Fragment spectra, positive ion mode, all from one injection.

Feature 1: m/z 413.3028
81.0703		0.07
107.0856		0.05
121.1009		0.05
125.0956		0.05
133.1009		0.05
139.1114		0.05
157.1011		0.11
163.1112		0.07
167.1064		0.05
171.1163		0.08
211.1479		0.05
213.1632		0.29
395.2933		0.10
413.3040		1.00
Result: Ion formula C27H41O3+; adduct and structure open. RT 130 s.
Fragment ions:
81.0703 = C6H9+
107.0856 = C8H11+
121.1009 = C9H13+
125.0956 = C8H13O+
133.1009 = C10H13+
139.1114 = C9H15O+
157.1011 = C12H13+
163.1112 = C11H15O+
167.1064 = C10H15O2+
171.1163 = C13H15+
211.1479 = C16H19+
213.1632 = C16H21+
395.2933 = C27H39O2+ (loss of H2O)
413.3040 = C27H41O3+ precursor

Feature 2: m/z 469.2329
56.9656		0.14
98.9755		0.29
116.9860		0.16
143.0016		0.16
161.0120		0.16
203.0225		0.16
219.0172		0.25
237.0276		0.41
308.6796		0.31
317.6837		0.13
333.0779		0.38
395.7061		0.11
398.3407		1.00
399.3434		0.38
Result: Unknown. RT 130 s.

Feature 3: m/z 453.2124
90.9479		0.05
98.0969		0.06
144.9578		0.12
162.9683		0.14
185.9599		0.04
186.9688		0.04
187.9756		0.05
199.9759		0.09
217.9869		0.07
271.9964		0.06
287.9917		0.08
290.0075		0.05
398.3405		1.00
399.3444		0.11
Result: No confident match or formula. RT 132 s.

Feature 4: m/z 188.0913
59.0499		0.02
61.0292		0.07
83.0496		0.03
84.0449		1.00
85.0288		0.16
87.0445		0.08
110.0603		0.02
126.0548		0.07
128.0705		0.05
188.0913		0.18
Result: Ion formula C8H14NO4+; adduct and structure open. RT 134 s.
Fragment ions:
61.0292 = C2H5O2+ (loss of C6H9NO2)
84.0449 = C4H6NO+ (loss of C4H8O3)
85.0288 = C4H5O2+ (loss of C4H9NO2)
87.0445 = C4H7O2+ (loss of C4H7NO2)
126.0548 = C6H8NO2+ (loss of C2H6O2)
128.0705 = C6H10NO2+ (loss of C2H4O2)
188.0913 = C8H14NO4+ precursor
Structure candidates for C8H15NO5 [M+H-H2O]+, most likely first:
2-(Acetylamino)-2,6-Dideoxy-Alpha-Galactopyranose, CC(=O)NC1C(O)OC(C)C(O)C1O 0.44
N-(3,4,5-trihydroxy-6-methyloxan-2-yl)acetamide, CC(=O)NC1OC(C)C(O)C(O)C1O 0.05
not listed 0.51

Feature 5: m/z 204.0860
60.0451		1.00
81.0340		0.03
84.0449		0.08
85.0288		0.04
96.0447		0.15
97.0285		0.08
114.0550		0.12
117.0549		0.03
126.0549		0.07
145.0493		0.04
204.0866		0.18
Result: Ion formula C8H14NO5+; adduct and structure open. RT 134 s.
Fragment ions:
60.0451 = C2H6NO+ (loss of C6H8O4)
84.0449 = C4H6NO+ (loss of C4H8O4)
96.0447 = C5H6NO+ (loss of C3H8O4)
97.0285 = C5H5O2+ (loss of C3H9NO3)
114.0550 = C5H8NO2+ (loss of C3H6O3)
126.0549 = C6H8NO2+ (loss of C2H6O3)
204.0866 = C8H14NO5+ precursor
Structure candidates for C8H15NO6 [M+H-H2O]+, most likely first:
N-Acetyl-glucopyranosylamine, CC(=O)NC1OC(CO)C(O)C(O)C1O 0.13
not listed 0.87

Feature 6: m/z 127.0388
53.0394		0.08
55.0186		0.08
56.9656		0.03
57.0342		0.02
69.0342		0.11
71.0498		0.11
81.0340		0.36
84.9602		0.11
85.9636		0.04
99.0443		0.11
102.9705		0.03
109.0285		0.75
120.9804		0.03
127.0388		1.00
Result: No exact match. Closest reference: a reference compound, Cc1cc(O)c(C)o1 ([M+H]+ 113.0597), shifted by +13.9793 (+O -H2). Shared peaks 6, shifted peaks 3. Formula C6H6O3, [M+H]+. The link is tentative. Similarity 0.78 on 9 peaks. RT 135 s.
Fragment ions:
55.0186 = C3H3O+ (loss of C3H4O2)
57.0342 = C3H5O+ (loss of C3H2O2)
69.0342 = C4H5O+ (loss of C2H2O2)
71.0498 = C4H7O+ (loss of C2O2)
81.0340 = C5H5O+ (loss of CH2O2)
99.0443 = C5H7O2+ (loss of CO)
109.0285 = C6H5O2+ (loss of H2O)
127.0388 = C6H7O3+ precursor

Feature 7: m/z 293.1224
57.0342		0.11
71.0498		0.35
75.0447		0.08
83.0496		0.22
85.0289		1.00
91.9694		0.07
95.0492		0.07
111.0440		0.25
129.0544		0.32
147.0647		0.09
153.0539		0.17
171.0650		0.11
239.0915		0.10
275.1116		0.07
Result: Ion formula C12H21O8+; adduct and structure open. RT 136 s.
Fragment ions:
57.0342 = C3H5O+
71.0498 = C4H7O+
75.0447 = C3H7O2+
83.0496 = C5H7O+
85.0289 = C4H5O2+
95.0492 = C6H7O+ (loss of C6H14O7)
111.0440 = C6H7O2+ (loss of C6H14O6)
129.0544 = C6H9O3+ (loss of C6H12O5)
147.0647 = C6H11O4+ (loss of C6H10O4)
153.0539 = C8H9O3+ (loss of C4H12O5)
171.0650 = C8H11O4+ (loss of C4H10O4)
239.0915 = C12H15O5+ (loss of 3 H2O)
275.1116 = C12H19O7+ (loss of H2O)

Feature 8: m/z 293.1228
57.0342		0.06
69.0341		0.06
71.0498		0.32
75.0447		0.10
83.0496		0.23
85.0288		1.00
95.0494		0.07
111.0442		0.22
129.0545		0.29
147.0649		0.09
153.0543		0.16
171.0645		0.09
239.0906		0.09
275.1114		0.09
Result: Ion formula C12H21O8+; adduct and structure open. RT 144 s.
Fragment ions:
57.0342 = C3H5O+
69.0341 = C4H5O+
71.0498 = C4H7O+
75.0447 = C3H7O2+
83.0496 = C5H7O+
85.0288 = C4H5O2+
95.0494 = C6H7O+ (loss of C6H14O7)
111.0442 = C6H7O2+ (loss of C6H14O6)
129.0545 = C6H9O3+ (loss of C6H12O5)
147.0649 = C6H11O4+ (loss of C6H10O4)
153.0543 = C8H9O3+ (loss of C4H12O5)
171.0645 = C8H11O4+ (loss of C4H10O4)
239.0906 = C12H15O5+ (loss of 3 H2O)
275.1114 = C12H19O7+ (loss of H2O)

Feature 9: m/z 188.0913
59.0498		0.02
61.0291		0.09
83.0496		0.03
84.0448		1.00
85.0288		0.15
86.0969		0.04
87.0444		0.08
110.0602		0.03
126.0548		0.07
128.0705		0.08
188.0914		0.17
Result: Ion formula C8H14NO4+; adduct and structure open. RT 144 s.
Fragment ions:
61.0291 = C2H5O2+ (loss of C6H9NO2)
84.0448 = C4H6NO+ (loss of C4H8O3)
85.0288 = C4H5O2+ (loss of C4H9NO2)
87.0444 = C4H7O2+ (loss of C4H7NO2)
126.0548 = C6H8NO2+ (loss of C2H6O2)
128.0705 = C6H10NO2+ (loss of C2H4O2)
188.0914 = C8H14NO4+ precursor

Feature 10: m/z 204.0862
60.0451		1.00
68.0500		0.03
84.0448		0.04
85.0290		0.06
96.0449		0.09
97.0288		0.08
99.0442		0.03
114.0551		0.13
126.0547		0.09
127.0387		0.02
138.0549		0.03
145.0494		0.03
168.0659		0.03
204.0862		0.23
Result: Ion formula C8H14NO5+; adduct and structure open. RT 145 s.
Fragment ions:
60.0451 = C2H6NO+ (loss of C6H8O4)
84.0448 = C4H6NO+ (loss of C4H8O4)
85.0290 = C4H5O2+ (loss of C4H9NO3)
96.0449 = C5H6NO+ (loss of C3H8O4)
97.0288 = C5H5O2+ (loss of C3H9NO3)
114.0551 = C5H8NO2+ (loss of C3H6O3)
126.0547 = C6H8NO2+ (loss of C2H6O3)
204.0862 = C8H14NO5+ precursor

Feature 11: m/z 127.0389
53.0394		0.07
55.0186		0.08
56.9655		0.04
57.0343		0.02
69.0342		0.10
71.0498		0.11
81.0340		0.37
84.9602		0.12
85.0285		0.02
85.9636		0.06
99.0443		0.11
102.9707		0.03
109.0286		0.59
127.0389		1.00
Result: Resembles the [M+H]+ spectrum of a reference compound (Cc1cc(O)c(C)o1, m/z 113.0597); the precursor differs by +O -H2. (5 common, 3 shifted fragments) That gives C6H6O3 ([M+H]+). The link is tentative. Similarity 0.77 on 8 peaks. RT 147 s.
Fragment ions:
55.0186 = C3H3O+ (loss of C3H4O2)
57.0343 = C3H5O+ (loss of C3H2O2)
69.0342 = C4H5O+ (loss of C2H2O2)
71.0498 = C4H7O+ (loss of C2O2)
81.0340 = C5H5O+ (loss of CH2O2)
85.0285 = C4H5O2+ (loss of C2H2O)
99.0443 = C5H7O2+ (loss of CO)
109.0286 = C6H5O2+ (loss of H2O)
127.0389 = C6H7O3+ precursor

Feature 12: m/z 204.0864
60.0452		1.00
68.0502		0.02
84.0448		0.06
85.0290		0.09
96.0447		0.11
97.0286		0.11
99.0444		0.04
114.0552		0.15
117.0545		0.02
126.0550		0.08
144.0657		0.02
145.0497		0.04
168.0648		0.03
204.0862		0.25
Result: Ion formula C8H14NO5+; adduct and structure open. RT 152 s.
Fragment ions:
60.0452 = C2H6NO+ (loss of C6H8O4)
84.0448 = C4H6NO+ (loss of C4H8O4)
85.0290 = C4H5O2+ (loss of C4H9NO3)
96.0447 = C5H6NO+ (loss of C3H8O4)
97.0286 = C5H5O2+ (loss of C3H9NO3)
99.0444 = C5H7O2+ (loss of C3H7NO3)
114.0552 = C5H8NO2+ (loss of C3H6O3)
126.0550 = C6H8NO2+ (loss of C2H6O3)
204.0862 = C8H14NO5+ precursor

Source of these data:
Organism: Solanum tuberosum
Acquired on: Orbitrap
Extract: methanol with 1% acetic acid
Material: tuber skin (periderm)
Repository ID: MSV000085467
